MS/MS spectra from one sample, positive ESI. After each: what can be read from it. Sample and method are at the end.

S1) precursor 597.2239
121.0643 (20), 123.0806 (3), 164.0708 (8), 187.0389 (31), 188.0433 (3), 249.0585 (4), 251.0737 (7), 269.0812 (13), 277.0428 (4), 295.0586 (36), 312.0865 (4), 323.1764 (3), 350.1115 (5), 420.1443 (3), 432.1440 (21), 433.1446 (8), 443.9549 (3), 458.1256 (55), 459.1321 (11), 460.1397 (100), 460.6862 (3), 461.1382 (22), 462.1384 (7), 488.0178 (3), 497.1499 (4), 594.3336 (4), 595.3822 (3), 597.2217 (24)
Ion C34H33N2O8+, likely [M+H]+ of C34H32N2O8; structure open. RT = 3.4 min.
Chance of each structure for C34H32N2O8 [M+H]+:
  Cannabisin B, O=C(NCCc1ccc(O)cc1)C1=Cc2cc(O)c(O)cc2C(c2ccc(O)c(O)c2)C1C(=O)NCCc1ccc(O)cc1 (0.52)
  O=C(C=C1c2ccc(O)c(O)c2C(c2ccc(O)c(O)c2)C1C(=O)NCCc1ccc(O)cc1)NCCc1ccc(O)cc1 (0.05)
  O=C(C=C1c2cc(O)c(O)cc2C(c2ccc(O)c(O)c2)C1C(=O)NCCc1ccc(O)cc1)NCCc1ccc(O)cc1 (0.04)
  O=C(NCCc1ccc(O)cc1)C1C(=Cc2ccc(O)c(O)c2)C(=O)N(CCc2ccc(O)cc2)C1c1ccc(O)c(O)c1 (0.03)
  not listed (0.36)
Assigned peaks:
  121.0643: C8H9O+
  164.0708: C9H10NO2+
  187.0389: C11H7O3+
  269.0812: C16H13O4+
  295.0586: C12H11N2O7+
  432.1440: C25H22NO6+
  458.1256: C26H20NO7+
  459.1321: C26H21NO7+•
  460.1397: C26H22NO7+
  497.1499: C32H21N2O4+
  597.2217: C34H33N2O8+ (precursor)

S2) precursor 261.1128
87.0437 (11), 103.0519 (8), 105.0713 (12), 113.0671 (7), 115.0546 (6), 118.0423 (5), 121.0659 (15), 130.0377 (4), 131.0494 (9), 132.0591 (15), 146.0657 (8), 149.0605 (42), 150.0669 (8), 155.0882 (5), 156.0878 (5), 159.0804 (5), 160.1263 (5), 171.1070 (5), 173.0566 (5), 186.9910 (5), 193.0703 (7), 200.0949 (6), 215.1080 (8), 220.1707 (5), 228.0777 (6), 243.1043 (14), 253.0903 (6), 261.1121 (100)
Composition C15H17O4+; not identified further. RT = 3.7 min.
Assigned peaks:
  87.0437: C4H7O2+
  105.0713: C8H9+
  115.0546: C9H7+
  118.0423: C8H6O+•
  121.0659: C8H9O+
  131.0494: C9H7O+
  149.0605: C9H9O2+
  159.0804: C11H11O+
  160.1263: C12H16+•
  215.1080: C14H15O2+
  228.0777: C14H12O3+•
  261.1121: C15H17O4+ (precursor)

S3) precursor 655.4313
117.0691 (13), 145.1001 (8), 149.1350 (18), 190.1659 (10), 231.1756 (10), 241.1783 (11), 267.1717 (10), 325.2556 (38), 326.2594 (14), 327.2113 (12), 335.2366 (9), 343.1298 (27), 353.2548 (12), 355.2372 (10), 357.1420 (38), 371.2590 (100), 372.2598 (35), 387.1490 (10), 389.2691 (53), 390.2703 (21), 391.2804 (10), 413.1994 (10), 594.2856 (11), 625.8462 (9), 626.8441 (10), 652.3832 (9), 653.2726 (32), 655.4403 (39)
C34H58F3N6OS+ fits the precursor and fragments; [M+H]+ of C34H57F3N6OS. Structure not assigned. RT = 5.2 min.
Assigned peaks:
  149.1350: C8H18FO+
  190.1659: C7H20N5O+
  231.1756: C16H23O+
  267.1717: C12H25F2N2S+
  387.1490: C17H22F3N4OS+
  413.1994: C20H28F3N4S+
  655.4403: C34H58F3N6OS+ (precursor)

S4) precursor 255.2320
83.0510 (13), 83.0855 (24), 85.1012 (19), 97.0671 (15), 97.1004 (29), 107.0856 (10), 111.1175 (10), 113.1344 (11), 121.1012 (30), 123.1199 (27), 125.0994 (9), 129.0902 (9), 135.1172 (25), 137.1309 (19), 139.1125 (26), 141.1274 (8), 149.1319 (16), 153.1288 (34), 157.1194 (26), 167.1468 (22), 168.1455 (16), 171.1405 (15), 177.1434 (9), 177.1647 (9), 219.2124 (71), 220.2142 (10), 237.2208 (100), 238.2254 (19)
Composition C16H31O2+; not identified further. RT = 5.8 min.
Assigned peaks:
  83.0855: C6H11+
  85.1012: C6H13+
  107.0856: C8H11+
  111.1175: C8H15+
  121.1012: C9H13+
  135.1172: C10H15+
  139.1125: C9H15O+
  141.1274: C9H17O+
  153.1288: C10H17O+
  177.1647: C13H21+
  219.2124: C16H27+
  237.2208: C16H29O+

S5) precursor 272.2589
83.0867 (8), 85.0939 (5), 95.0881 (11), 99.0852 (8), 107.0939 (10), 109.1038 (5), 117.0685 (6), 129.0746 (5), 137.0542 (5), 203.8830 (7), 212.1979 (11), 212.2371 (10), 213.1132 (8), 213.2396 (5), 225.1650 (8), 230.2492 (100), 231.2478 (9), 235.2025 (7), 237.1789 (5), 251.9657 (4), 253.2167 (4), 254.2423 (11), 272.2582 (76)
Composition C16H34NO2+; not identified further. RT = 6.0 min.
Chance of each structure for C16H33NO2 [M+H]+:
  N-dodecyl-N-(2-hydroxyethyl)acetamide, CCCCCCCCCCCCN(CCO)C(C)=O (0.08)
  N-(3-hydroxytetradecan-2-yl)acetamide, CCCCCCCCCCCC(O)C(C)NC(C)=O (0.07)
  not listed (0.85)
Assigned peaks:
  83.0867: C6H11+
  212.2371: C14H30N+
  230.2492: C14H32NO+
  272.2582: C16H34NO2+ (precursor)

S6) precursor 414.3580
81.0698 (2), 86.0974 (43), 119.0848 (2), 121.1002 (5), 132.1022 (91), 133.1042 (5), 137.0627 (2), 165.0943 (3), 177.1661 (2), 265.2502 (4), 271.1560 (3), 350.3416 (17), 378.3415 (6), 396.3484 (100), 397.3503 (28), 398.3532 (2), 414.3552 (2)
Composition C24H48NO4+; not identified further. RT = 6.5 min.
Assigned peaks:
  86.0974: C5H12N+
  132.1022: C6H14NO2+
  350.3416: C23H44NO+
  396.3484: C24H46NO3+
  414.3552: C24H48NO4+ (precursor)

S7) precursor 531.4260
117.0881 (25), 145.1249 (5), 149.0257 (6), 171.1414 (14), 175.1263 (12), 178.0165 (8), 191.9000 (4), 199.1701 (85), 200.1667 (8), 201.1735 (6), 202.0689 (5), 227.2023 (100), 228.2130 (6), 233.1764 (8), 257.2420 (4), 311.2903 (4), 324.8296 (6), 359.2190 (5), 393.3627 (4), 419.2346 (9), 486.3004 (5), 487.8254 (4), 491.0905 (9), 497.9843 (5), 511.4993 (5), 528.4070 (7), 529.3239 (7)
Composition C30H59O7+; not identified further. RT = 8.8 min.
Assigned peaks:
  199.1701: C12H23O2+
  227.2023: C14H27O2+
  233.1764: C12H25O4+

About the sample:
Source: Homo sapiens
MS platform: maXis
Study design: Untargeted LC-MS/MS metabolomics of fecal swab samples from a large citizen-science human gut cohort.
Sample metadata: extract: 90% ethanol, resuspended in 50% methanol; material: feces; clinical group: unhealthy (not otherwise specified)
Title: AmericanGut3K dataset
Keywords: Fecal
Repository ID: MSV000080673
